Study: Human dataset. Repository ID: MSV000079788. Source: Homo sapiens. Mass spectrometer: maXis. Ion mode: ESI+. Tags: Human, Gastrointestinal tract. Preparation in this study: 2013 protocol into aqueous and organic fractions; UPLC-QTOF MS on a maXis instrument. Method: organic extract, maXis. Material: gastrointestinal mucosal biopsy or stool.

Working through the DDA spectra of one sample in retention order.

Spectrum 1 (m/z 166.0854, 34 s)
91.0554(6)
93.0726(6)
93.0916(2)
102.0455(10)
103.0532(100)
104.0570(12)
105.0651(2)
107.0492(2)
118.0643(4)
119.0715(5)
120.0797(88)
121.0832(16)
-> Best structure, with high confidence: Phenylalanine, NC(Cc1ccccc1)C(=O)O (C9H11NO2, [M+H]+). Estimated probability 0.91.
Annotated peaks: 120.0797 = C8H10N+ phenylalanine immonium | 103.0532 = C8H7+ | 102.0455 = C8H6+•
Candidates for C9H11NO2 [M+H]+, with the chance of each: 0.91 Phenylalanine, NC(Cc1ccccc1)C(=O)O | 0.09 not listed

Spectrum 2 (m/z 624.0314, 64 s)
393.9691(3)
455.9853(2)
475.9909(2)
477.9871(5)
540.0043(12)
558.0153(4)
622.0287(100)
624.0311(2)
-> Unknown.

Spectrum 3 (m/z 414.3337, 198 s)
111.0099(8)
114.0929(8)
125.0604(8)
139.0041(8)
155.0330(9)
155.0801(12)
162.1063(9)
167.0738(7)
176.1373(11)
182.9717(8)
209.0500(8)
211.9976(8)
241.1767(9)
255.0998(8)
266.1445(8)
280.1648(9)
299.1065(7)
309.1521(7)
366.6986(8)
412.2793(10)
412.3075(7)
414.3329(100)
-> No annotation.

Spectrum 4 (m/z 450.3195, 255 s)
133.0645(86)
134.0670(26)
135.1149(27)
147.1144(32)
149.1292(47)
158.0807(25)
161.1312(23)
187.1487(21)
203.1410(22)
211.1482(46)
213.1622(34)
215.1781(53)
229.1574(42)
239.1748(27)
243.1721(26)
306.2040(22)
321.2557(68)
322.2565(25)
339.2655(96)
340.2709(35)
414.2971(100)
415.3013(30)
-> C26H43NO5, [M+H]+: glycodeoxycholic acid or an isomer (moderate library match). C1CC(O)CC2CCC3C(CC(O)C4(C)C(C(C)CCC(=O)NCC(=O)O)CCC34)C12C.
Annotated peaks: 414.2971 = C26H40NO3+ | 339.2655 = C24H35O+ | 321.2557 = C24H33+ | 243.1721 = C17H23O+ | 229.1574 = C16H21O+ | 215.1781 = C16H23+ | 213.1622 = C16H21+ | 211.1482 = C16H19+ | 203.1410 = C14H19O+ | 187.1487 = C14H19+ | 161.1312 = C12H17+ | 158.0807 = C7H12NO3+

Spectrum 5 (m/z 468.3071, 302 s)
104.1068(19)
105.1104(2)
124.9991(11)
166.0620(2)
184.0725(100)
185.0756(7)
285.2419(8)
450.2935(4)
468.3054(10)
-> [M+H]+ of LPC 14:0, C22H46NO7P (rule-based lipid annotation).
Annotated peaks: 468.3054 = C22H47NO7P+ (precursor) | 285.2419 = C17H33O3+ | 124.9991 = C2H6O4P+ | 104.1068 = C5H14NO+

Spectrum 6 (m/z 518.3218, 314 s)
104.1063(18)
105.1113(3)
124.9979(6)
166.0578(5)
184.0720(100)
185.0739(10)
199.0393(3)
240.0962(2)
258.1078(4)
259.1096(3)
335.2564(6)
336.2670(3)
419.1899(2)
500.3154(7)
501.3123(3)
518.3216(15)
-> Level 3: LPC 18:3 | C26H48NO7P | [M+H]+.
Annotated peaks: 518.3216 = C26H49NO7P+ (precursor) | 335.2564 = C21H35O3+ | 104.1063 = C5H14NO+

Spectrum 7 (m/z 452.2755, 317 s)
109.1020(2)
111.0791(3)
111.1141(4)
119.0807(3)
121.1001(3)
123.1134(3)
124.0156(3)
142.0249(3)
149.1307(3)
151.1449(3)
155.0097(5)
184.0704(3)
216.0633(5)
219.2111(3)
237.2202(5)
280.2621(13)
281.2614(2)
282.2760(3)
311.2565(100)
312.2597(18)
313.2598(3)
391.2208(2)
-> [M+H]+ of LPE 16:1, C21H42NO7P (rule-based lipid annotation). Double-bond position and branching are not determined.
Annotated peaks: 311.2565 = C19H35O3+ | 280.2621 = C18H34NO+ | 237.2202 = C16H29O+ | 155.0097 = C3H8O5P+

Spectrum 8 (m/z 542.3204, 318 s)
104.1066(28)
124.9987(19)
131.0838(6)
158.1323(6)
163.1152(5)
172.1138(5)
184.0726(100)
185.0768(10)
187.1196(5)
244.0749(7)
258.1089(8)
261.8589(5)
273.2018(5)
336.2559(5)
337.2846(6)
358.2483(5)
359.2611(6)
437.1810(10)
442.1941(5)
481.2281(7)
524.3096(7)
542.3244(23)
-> Level 3: LPC 20:5 | C28H48NO7P | [M+H]+.
Annotated peaks: 542.3244 = C28H49NO7P+ (precursor) | 524.3096 = C28H47NO6P+ | 442.1941 = C21H33NO7P+ | 358.2483 = C19H37NO3P+ | 337.2846 = C18H42O3P+ | 258.1089 = C8H21NO6P+ | 244.0749 = C17H10NO+ | 131.0838 = C10H11+ | 124.9987 = C2H6O4P+ | 104.1066 = C5H14NO+
